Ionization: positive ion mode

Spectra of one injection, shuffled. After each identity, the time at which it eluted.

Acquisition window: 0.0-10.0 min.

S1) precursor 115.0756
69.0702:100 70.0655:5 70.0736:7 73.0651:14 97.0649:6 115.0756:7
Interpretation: The ion is C6H11O2+. Class: Lactones. RT 0.8 min.
Peak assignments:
m/z 115.0756 precursor
m/z 97.0649 C6H9O+ loss of H2O
m/z 73.0651 C4H9O+ loss of C2H2O
m/z 69.0702 C5H9+ loss of CH2O2

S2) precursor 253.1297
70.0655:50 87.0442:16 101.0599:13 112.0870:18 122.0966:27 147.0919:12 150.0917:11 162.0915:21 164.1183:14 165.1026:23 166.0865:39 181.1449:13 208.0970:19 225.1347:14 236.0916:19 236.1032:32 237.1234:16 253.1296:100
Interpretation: C11H17N4O3+; most likely C11H16N4O3 as [M+H]+. No structure assigned. Class: Carboxylic acids and derivatives. RT 0.7 min.
Peak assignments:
m/z 253.1296 precursor
m/z 236.1032 C11H14N3O3+ loss of NH3
m/z 225.1347 C10H17N4O2+ loss of CO
m/z 181.1449 C9H17N4+ loss of C2O3
m/z 166.0865 C9H12NO2+ loss of C2H5N3O
m/z 165.1026 C9H13N2O+ loss of C2H4N2O2
m/z 164.1183 C9H14N3+ loss of C2H3NO3
m/z 162.0915 C10H12NO+ loss of CH5N3O2
m/z 150.0917 C9H12NO+
m/z 147.0919 C9H11N2+
m/z 122.0966 C8H12N+
m/z 112.0870 C5H10N3+
m/z 101.0599 C5H9O2+
m/z 87.0442 C4H7O2+
m/z 70.0655 C4H8N+

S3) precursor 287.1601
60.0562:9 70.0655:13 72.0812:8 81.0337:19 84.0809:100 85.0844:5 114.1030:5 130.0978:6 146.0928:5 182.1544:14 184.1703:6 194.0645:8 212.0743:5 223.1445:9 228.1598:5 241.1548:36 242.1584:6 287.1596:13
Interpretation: The ion is C13H23N2O5+. RT 1.2 min.
Peak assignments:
m/z 287.1596 precursor
m/z 241.1548 C12H21N2O3+ loss of CH2O2
m/z 228.1598 C12H22NO3+ loss of CHNO2
m/z 223.1445 C12H19N2O2+ loss of CH2O2 + H2O
m/z 184.1703 C11H22NO+
m/z 182.1544 C11H20NO+
m/z 84.0809 C5H10N+
m/z 81.0337 C5H5O+
m/z 72.0812 C4H10N+
m/z 70.0655 C4H8N+

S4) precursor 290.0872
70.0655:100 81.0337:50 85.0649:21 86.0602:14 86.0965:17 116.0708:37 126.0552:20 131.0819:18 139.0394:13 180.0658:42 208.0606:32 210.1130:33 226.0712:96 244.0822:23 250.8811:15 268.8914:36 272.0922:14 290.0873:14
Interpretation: The ion is C11H16NO8+. Class: Carboxylic acids and derivatives. RT 0.7 min.
Peak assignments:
m/z 290.0873 precursor
m/z 244.0822 C10H14NO6+ loss of CH2O2
m/z 226.0712 C10H12NO5+ loss of CH2O2 + H2O
m/z 208.0606 C10H10NO4+ loss of CH6O4
m/z 180.0658 C9H10NO3+
m/z 139.0394 C7H7O3+
m/z 126.0552 C6H8NO2+
m/z 116.0708 C5H10NO2+
m/z 86.0965 C5H12N+
m/z 86.0602 C4H8NO+
m/z 85.0649 C5H9O+
m/z 81.0337 C5H5O+
m/z 70.0655 C4H8N+

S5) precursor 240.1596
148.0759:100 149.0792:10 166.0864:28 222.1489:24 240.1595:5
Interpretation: Neutral formula C13H21NO3 ([M+H]+); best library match Salbutamol, SMILES CC(C)(C)NCC(O)c1ccc(O)c(CO)c1. Compound class: Benzenoids / Benzene and substituted derivatives. RT 0.6 min.
Peak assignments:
m/z 240.1595 precursor
m/z 222.1489 C13H20NO2+ loss of H2O
m/z 166.0864 C9H12NO2+ loss of C4H10O

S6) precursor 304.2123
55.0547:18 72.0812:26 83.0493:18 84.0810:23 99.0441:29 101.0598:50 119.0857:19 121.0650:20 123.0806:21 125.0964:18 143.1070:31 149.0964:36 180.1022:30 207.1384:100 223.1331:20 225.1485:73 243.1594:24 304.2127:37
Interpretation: Ion formula probably C15H30NO5+. RT 2.5 min.
Peak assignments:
m/z 304.2127 precursor
m/z 243.1594 C13H23O4+ loss of C2H7NO
m/z 225.1485 C13H21O3+ loss of C2H9NO2
m/z 223.1331 C13H19O3+ loss of C2H11NO2
m/z 207.1384 C13H19O2+ loss of C2H11NO3
m/z 149.0964 C10H13O+
m/z 143.1070 C8H15O2+
m/z 125.0964 C8H13O+
m/z 123.0806 C8H11O+
m/z 121.0650 C8H9O+
m/z 119.0857 C9H11+
m/z 101.0598 C5H9O2+
m/z 99.0441 C5H7O2+
m/z 83.0493 C5H7O+
m/z 55.0547 C4H7+

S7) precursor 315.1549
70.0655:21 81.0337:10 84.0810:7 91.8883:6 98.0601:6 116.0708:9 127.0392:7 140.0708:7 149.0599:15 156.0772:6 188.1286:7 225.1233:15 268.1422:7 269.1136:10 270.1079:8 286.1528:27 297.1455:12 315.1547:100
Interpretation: Ion formula probably C14H23N2O6+. RT 0.7 min.
Peak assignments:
m/z 315.1547 precursor
m/z 297.1455 C14H21N2O5+ loss of H2O
m/z 286.1528 C13H22N2O5+•
m/z 269.1136 C12H17N2O5+ loss of C2H6O
m/z 268.1422 C13H20N2O4+•
m/z 225.1233 C11H17N2O3+ loss of C3H6O3
m/z 188.1286 C9H18NO3+
m/z 149.0599 C9H9O2+
m/z 140.0708 C7H10NO2+
m/z 127.0392 C6H7O3+
m/z 116.0708 C5H10NO2+
m/z 98.0601 C5H8NO+
m/z 84.0810 C5H10N+
m/z 81.0337 C5H5O+
m/z 70.0655 C4H8N+

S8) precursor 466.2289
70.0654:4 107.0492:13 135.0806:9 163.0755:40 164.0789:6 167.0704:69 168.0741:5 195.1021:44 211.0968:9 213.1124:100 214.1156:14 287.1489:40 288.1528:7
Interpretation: C20H36NO11+; most likely C20H32O11 as [M+NH4]+. No structure assigned. RT 2.4 min.
Possible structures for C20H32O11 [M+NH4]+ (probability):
0.14 COc1cc(CCCO)cc(OC)c1OC(CO)COC1OC(CO)C(O)C(O)C1O (in silico)
0.06 COc1cc(OC(CO)COC2OC(CO)C(O)C(O)C2O)c(OC)cc1CCCO
0.80 not listed
Peak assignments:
m/z 287.1489 C14H23O6+
m/z 213.1124 C11H17O4+
m/z 211.0968 C11H15O4+
m/z 195.1021 C11H15O3+
m/z 167.0704 C9H11O3+
m/z 163.0755 C10H11O2+
m/z 135.0806 C9H11O+
m/z 107.0492 C7H7O+

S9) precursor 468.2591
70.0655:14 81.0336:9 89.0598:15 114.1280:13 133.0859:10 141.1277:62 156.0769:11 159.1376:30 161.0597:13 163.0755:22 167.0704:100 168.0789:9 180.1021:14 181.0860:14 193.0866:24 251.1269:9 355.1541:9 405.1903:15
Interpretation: C24H38NO8+; most likely C24H34O8 as [M+NH4]+. No structure assigned. RT 3.0 min.
Peak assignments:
m/z 405.1903 C22H29O7+ loss of C2H9NO
m/z 355.1541 C21H23O5+
m/z 193.0866 C11H13O3+
m/z 181.0860 C10H13O3+
m/z 180.1021 C10H14NO2+
m/z 167.0704 C9H11O3+
m/z 163.0755 C10H11O2+
m/z 161.0597 C10H9O2+
m/z 159.1376 C9H19O2+
m/z 141.1277 C9H17O+
m/z 133.0859 C6H13O3+
m/z 89.0598 C4H9O2+
m/z 81.0336 C5H5O+

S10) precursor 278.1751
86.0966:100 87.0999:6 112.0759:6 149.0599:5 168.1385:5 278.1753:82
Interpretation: The ion is C16H24NO3+. RT 3.6 min.
Peak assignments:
m/z 278.1753 precursor
m/z 168.1385 C10H18NO+
m/z 149.0599 C9H9O2+
m/z 112.0759 C6H10NO+
m/z 86.0966 C5H12N+

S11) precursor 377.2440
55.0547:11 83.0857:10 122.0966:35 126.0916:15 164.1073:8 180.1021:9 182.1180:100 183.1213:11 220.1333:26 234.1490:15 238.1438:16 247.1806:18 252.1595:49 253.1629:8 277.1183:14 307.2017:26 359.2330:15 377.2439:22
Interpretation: C21H33N2O4+; most likely C21H32N2O4 as [M+H]+. No structure assigned. RT 2.6 min.
Peak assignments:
m/z 377.2439 precursor
m/z 359.2330 C21H31N2O3+ loss of H2O
m/z 307.2017 C17H27N2O3+ loss of C4H6O
m/z 277.1183 C14H17N2O4+
m/z 252.1595 C14H22NO3+
m/z 247.1806 C15H23N2O+
m/z 238.1438 C13H20NO3+
m/z 234.1490 C14H20NO2+
m/z 220.1333 C13H18NO2+
m/z 182.1180 C10H16NO2+
m/z 180.1021 C10H14NO2+
m/z 164.1073 C10H14NO+
m/z 126.0916 C7H12NO+
m/z 122.0966 C8H12N+
m/z 83.0857 C6H11+
m/z 55.0547 C4H7+

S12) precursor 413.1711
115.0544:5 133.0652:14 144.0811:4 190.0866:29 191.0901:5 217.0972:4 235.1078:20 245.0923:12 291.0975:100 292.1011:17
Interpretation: C22H25N2O6+; most likely C22H24N2O6 as [M+H]+. No structure assigned. Class: Carboxylic acids and derivatives. RT 2.7 min.
Possible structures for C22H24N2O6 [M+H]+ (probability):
0.19 O=C(O)CN1C(=O)C(NC(CC(O)c2ccccc2)C(=O)O)CCc2ccccc21 (in silico)
0.81 not listed
Peak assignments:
m/z 291.0975 C14H15N2O5+
m/z 245.0923 C13H13N2O3+
m/z 235.1078 C12H15N2O3+
m/z 217.0972 C12H13N2O2+
m/z 190.0866 C11H12NO2+
m/z 144.0811 C10H10N+
m/z 133.0652 C9H9O+
m/z 115.0544 C9H7+

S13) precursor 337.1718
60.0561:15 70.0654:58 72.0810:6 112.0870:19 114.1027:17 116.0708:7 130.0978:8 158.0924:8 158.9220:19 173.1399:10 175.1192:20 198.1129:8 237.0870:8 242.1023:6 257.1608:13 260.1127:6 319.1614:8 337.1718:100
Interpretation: C12H25N4O7+; most likely C12H24N4O7 as [M+H]+. No structure assigned. RT 0.3 min.
Peak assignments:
m/z 337.1718 precursor
m/z 319.1614 C12H23N4O6+ loss of H2O
m/z 260.1127 C11H18NO6+ loss of CH7N3O
m/z 257.1608 C11H21N4O3+ loss of CH4O4
m/z 242.1023 C11H16NO5+ loss of CH9N3O2
m/z 237.0870 C11H13N2O4+
m/z 198.1129 C10H16NO3+
m/z 175.1192 C6H15N4O2+
m/z 173.1399 C7H17N4O+
m/z 158.0924 C6H12N3O2+
m/z 130.0978 C5H12N3O+
m/z 116.0708 C5H10NO2+
m/z 114.1027 C5H12N3+
m/z 112.0870 C5H10N3+
m/z 72.0810 C4H10N+
m/z 70.0654 C4H8N+

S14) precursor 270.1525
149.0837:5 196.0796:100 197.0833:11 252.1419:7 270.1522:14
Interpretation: C14H24NO2S+; most likely C14H23NO2S as [M+H]+. No structure assigned. RT 2.7 min.
Possible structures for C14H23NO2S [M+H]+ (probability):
0.13 CSc1cc(C(O)C(C)NC(C)(C)C)ccc1O (in silico)
0.87 not listed
Peak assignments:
m/z 270.1522 precursor
m/z 252.1419 C14H22NOS+ loss of H2O
m/z 196.0796 C10H14NOS+ loss of C4H10O

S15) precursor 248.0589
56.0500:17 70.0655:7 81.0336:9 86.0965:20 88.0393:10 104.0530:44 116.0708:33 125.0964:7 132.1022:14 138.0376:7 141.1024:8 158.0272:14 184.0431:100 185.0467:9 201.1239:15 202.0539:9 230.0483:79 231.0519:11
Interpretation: C9H14NO5S+; most likely C9H13NO5S as [M+H]+. No structure assigned. Class: Carboxylic acids and derivatives. RT 0.6 min.
Possible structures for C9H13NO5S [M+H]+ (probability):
0.33 CSCCC(NC(=O)C=CC(=O)O)C(=O)O
0.04 C=C(C(=O)O)C(=O)NC(CCSC)C(=O)O (in silico)
0.63 not listed
Peak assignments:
m/z 230.0483 C9H12NO4S+ loss of H2O
m/z 202.0539 C8H12NO3S+ loss of CH2O2
m/z 184.0431 C8H10NO2S+ loss of CH2O2 + H2O
m/z 158.0272 C6H8NO2S+ loss of C3H6O3
m/z 138.0376 C7H8NS+
m/z 132.1022 C6H14NO2+
m/z 125.0964 C8H13O+
m/z 116.0708 C5H10NO2+
m/z 104.0530 C4H10NS+
m/z 88.0393 C3H6NO2+
m/z 86.0965 C5H12N+
m/z 81.0336 C5H5O+
m/z 70.0655 C4H8N+
m/z 56.0500 C3H6N+

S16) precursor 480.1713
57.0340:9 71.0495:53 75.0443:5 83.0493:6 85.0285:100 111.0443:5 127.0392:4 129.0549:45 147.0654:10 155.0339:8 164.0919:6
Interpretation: C19H30NO13+; most likely C19H26O13 as [M+NH4]+. No structure assigned. RT 1.1 min.
Peak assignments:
m/z 164.0919 C6H14NO4+
m/z 155.0339 C7H7O4+
m/z 147.0654 C6H11O4+
m/z 129.0549 C6H9O3+
m/z 127.0392 C6H7O3+
m/z 111.0443 C6H7O2+
m/z 85.0285 C4H5O2+
m/z 83.0493 C5H7O+
m/z 75.0443 C3H7O2+
m/z 71.0495 C4H7O+
m/z 57.0340 C3H5O+

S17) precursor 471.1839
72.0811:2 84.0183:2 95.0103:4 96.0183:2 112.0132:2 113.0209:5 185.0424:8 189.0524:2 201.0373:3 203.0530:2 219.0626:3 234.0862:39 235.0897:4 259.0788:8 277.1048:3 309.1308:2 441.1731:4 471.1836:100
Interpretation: C20H32NaO11+; most likely C20H32O11 as [M+Na]+. No structure assigned. Class: Benzene and substituted derivatives. RT 2.4 min.
Possible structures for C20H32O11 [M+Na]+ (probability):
0.19 COc1cc(CCCO)cc(OC)c1OC(CO)COC1OC(CO)C(O)C(O)C1O (in silico)
0.13 COc1cc(OC(CO)COC2OC(CO)C(O)C(O)C2O)c(OC)cc1CCCO
0.68 not listed
Peak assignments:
m/z 471.1836 precursor
m/z 441.1731 C19H30NaO10+ loss of CH2O
m/z 309.1308 C14H22NaO6+
m/z 277.1048 C13H18NaO5+
m/z 259.0788 C9H16NaO7+
m/z 234.0862 C11H15NaO4+•
m/z 219.0626 C10H12NaO4+
m/z 203.0530 C6H12NaO6+
m/z 201.0373 C6H10NaO6+
m/z 189.0524 C9H10NaO3+
m/z 185.0424 C6H10NaO5+
m/z 113.0209 C3H6NaO3+
m/z 95.0103 C3H4NaO2+

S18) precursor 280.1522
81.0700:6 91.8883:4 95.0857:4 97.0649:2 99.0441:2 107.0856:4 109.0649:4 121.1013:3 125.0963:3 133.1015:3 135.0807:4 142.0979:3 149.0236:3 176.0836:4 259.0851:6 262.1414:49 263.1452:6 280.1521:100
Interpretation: The ion is C13H23NNaO4+. This ion alone may not settle the call. RT 3.4 min.
Peak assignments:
m/z 280.1521 precursor
m/z 262.1414 C13H21NNaO3+ loss of H2O
m/z 135.0807 C9H11O+
m/z 133.1015 C10H13+
m/z 125.0963 C8H13O+
m/z 121.1013 C9H13+
m/z 109.0649 C7H9O+
m/z 107.0856 C8H11+
m/z 99.0441 C5H7O2+
m/z 97.0649 C6H9O+
m/z 95.0857 C7H11+
m/z 81.0700 C6H9+

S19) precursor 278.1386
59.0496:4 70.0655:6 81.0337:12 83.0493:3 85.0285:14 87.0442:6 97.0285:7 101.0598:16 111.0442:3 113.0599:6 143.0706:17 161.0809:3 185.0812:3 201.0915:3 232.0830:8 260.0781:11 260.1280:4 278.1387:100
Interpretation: The ion is C15H20NO4+. RT 0.5 min.
Peak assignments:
m/z 278.1387 precursor
m/z 260.1280 C15H18NO3+ loss of H2O
m/z 201.0915 C13H13O2+ loss of C2H7NO2
m/z 185.0812 C9H13O4+ loss of C6H7N
m/z 161.0809 C7H13O4+
m/z 143.0706 C7H11O3+
m/z 113.0599 C6H9O2+
m/z 111.0442 C6H7O2+
m/z 101.0598 C5H9O2+
m/z 97.0285 C5H5O2+
m/z 87.0442 C4H7O2+
m/z 85.0285 C4H5O2+
m/z 83.0493 C5H7O+
m/z 81.0337 C5H5O+
m/z 70.0655 C4H8N+
m/z 59.0496 C3H7O+

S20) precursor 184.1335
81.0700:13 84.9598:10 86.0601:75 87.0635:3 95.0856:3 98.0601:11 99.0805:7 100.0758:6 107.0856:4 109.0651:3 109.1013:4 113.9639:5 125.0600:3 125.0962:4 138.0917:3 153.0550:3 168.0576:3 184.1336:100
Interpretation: The ion is C10H18NO2+. RT 3.0 min.
Peak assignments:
m/z 184.1336 precursor
m/z 138.0917 C8H12NO+ loss of C2H6O
m/z 125.0962 C8H13O+ loss of C2H5NO
m/z 125.0600 C7H9O2+ loss of C3H9N
m/z 109.1013 C8H13+ loss of C2H5NO2
m/z 109.0651 C7H9O+ loss of C3H9NO
m/z 107.0856 C8H11+ loss of C2H7NO2
m/z 100.0758 C5H10NO+ loss of C5H8O
m/z 99.0805 C6H11O+ loss of C4H7NO
m/z 98.0601 C5H8NO+ loss of C5H10O
m/z 95.0856 C7H11+ loss of C3H7NO2
m/z 86.0601 C4H8NO+ loss of C6H10O
m/z 81.0700 C6H9+

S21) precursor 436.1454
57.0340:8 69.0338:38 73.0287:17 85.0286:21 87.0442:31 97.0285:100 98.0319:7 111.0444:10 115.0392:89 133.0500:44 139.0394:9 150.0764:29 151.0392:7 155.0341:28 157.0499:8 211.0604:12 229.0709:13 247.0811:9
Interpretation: The ion is C17H26NO12+. RT 2.0 min.
Peak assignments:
m/z 247.0811 C10H15O7+
m/z 229.0709 C10H13O6+
m/z 211.0604 C10H11O5+
m/z 157.0499 C7H9O4+
m/z 155.0341 C7H7O4+
m/z 151.0392 C8H7O3+
m/z 150.0764 C5H12NO4+
m/z 139.0394 C7H7O3+
m/z 133.0500 C5H9O4+
m/z 115.0392 C5H7O3+
m/z 111.0444 C6H7O2+
m/z 97.0285 C5H5O2+
m/z 87.0442 C4H7O2+
m/z 85.0286 C4H5O2+
m/z 73.0287 C3H5O2+
m/z 69.0338 C4H5O+
m/z 57.0340 C3H5O+

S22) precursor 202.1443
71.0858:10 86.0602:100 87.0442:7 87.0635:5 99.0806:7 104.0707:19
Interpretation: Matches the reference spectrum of GABA-C6:0. Formula C10H19NO3, ion [M+H]+, structure CCCCCC(=O)NCCCC(=O)O. RT 2.9 min.
Peak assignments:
m/z 104.0707 C4H10NO2+ (piece *NCCCC(=O)O)
m/z 99.0806 C6H11O+ (piece *C(=O)CCCCC)
m/z 87.0442 C4H7O2+ (piece *CCCC(=O)O)
m/z 86.0602 C4H8NO+

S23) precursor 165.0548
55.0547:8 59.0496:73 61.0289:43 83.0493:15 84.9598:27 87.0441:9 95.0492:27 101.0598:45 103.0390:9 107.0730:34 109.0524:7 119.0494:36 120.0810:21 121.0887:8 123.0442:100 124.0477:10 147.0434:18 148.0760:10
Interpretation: Precursor ion composition C9H9O3+; no structure assigned. RT 0.4 min.
Peak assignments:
m/z 147.0434 C9H7O2+ loss of H2O
m/z 123.0442 C7H7O2+ loss of C2H2O
m/z 119.0494 C8H7O+ loss of CH2O2
m/z 95.0492 C6H7O+ loss of C3H2O2
m/z 83.0493 C5H7O+ loss of C4H2O2
m/z 61.0289 C2H5O2+

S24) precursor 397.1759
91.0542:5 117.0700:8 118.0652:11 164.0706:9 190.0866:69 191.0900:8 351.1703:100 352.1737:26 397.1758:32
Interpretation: [M+H]+ of C22H24N2O5. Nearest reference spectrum Benazeprilat, c1cccc(CCC(NC2CCc3ccccc3N(CC(=O)O)C2=O)C(=O)O)c1; the fit is partial, so an isomer is as likely. RT 3.0 min.
Peak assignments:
m/z 397.1758 precursor
m/z 351.1703 C21H23N2O3+ loss of CH2O2
m/z 190.0866 C11H12NO2+
m/z 164.0706 C9H10NO2+
m/z 118.0652 C8H8N+
m/z 117.0700 C9H9+
m/z 91.0542 C7H7+

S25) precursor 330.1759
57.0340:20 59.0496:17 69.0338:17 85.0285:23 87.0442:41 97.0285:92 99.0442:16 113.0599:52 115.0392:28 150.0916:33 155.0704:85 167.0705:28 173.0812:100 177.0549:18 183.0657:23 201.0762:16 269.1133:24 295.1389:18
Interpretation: The ion is C12H28NO9+. RT 0.4 min.
Peak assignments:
m/z 295.1389 C12H23O8+ loss of H2O + NH3
m/z 201.0762 C9H13O5+
m/z 183.0657 C9H11O4+
m/z 177.0549 C10H9O3+
m/z 173.0812 C8H13O4+
m/z 167.0705 C9H11O3+
m/z 155.0704 C8H11O3+
m/z 150.0916 C9H12NO+
m/z 115.0392 C5H7O3+
m/z 113.0599 C6H9O2+
m/z 99.0442 C5H7O2+
m/z 97.0285 C5H5O2+
m/z 87.0442 C4H7O2+
m/z 85.0285 C4H5O2+
m/z 69.0338 C4H5O+
m/z 59.0496 C3H7O+
m/z 57.0340 C3H5O+

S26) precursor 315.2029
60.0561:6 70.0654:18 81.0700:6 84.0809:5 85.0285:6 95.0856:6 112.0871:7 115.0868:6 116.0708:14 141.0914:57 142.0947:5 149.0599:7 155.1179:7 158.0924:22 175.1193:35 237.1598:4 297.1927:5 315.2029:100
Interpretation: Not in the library, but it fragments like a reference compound (CCCC=CC(=O)NC(CCCNC(=N)N)C(=O)O) offset by +44.0262 = +C2H4O. Ion C14H27N4O4+, neutral C14H26N4O4. The formula is firmer than the structure. RT 2.3 min.
Peak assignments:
m/z 315.2029 precursor
m/z 297.1927 C14H25N4O3+ loss of H2O
m/z 237.1598 C13H21N2O2+ loss of CH6N2O2
m/z 175.1193 C6H15N4O2+
m/z 158.0924 C6H12N3O2+
m/z 141.0914 C8H13O2+
m/z 116.0708 C5H10NO2+
m/z 115.0868 C5H11N2O+
m/z 112.0871 C5H10N3+
m/z 84.0809 C5H10N+
m/z 70.0654 C4H8N+

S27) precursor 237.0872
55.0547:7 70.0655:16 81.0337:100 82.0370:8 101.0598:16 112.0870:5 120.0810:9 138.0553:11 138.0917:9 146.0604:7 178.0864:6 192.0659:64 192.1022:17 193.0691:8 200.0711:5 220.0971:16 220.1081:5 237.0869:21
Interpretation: Ion formula probably C11H13N2O4+. RT 0.5 min.
Peak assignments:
m/z 237.0869 precursor
m/z 192.0659 C10H10NO3+ loss of CH3NO
m/z 178.0864 C10H12NO2+ loss of CHNO2
m/z 146.0604 C9H8NO+ loss of C2H5NO3
m/z 138.0917 C8H12NO+ loss of C3HNO3
m/z 138.0553 C7H8NO2+ loss of C4H5NO2
m/z 120.0810 C8H10N+
m/z 101.0598 C5H9O2+
m/z 81.0337 C5H5O+
m/z 70.0655 C4H8N+
m/z 55.0547 C4H7+

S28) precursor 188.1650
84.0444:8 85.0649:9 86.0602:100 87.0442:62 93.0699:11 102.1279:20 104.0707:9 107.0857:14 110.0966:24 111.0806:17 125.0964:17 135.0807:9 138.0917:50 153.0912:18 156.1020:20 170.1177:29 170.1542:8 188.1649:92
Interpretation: C10H22NO2+; most likely C10H21NO2 as [M+H]+. No structure assigned. RT 2.3 min.
Possible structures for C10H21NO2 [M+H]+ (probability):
0.15 4-(hexylamino)butanoic acid, CCCCCCNCCCC(=O)O
0.85 not listed
Peak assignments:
m/z 188.1649 precursor
m/z 170.1542 C10H20NO+ loss of H2O
m/z 125.0964 C8H13O+ loss of C2H9NO
m/z 111.0806 C7H11O+ loss of C3H11NO
m/z 110.0966 C7H12N+ loss of C3H10O2
m/z 107.0857 C8H11+ loss of C2H11NO2
m/z 104.0707 C4H10NO2+ loss of C6H12
m/z 102.1279 C6H16N+ loss of C4H6O2
m/z 93.0699 C7H9+ loss of C3H13NO2
m/z 87.0442 C4H7O2+
m/z 86.0602 C4H8NO+
m/z 85.0649 C5H9O+
m/z 84.0444 C4H6NO+
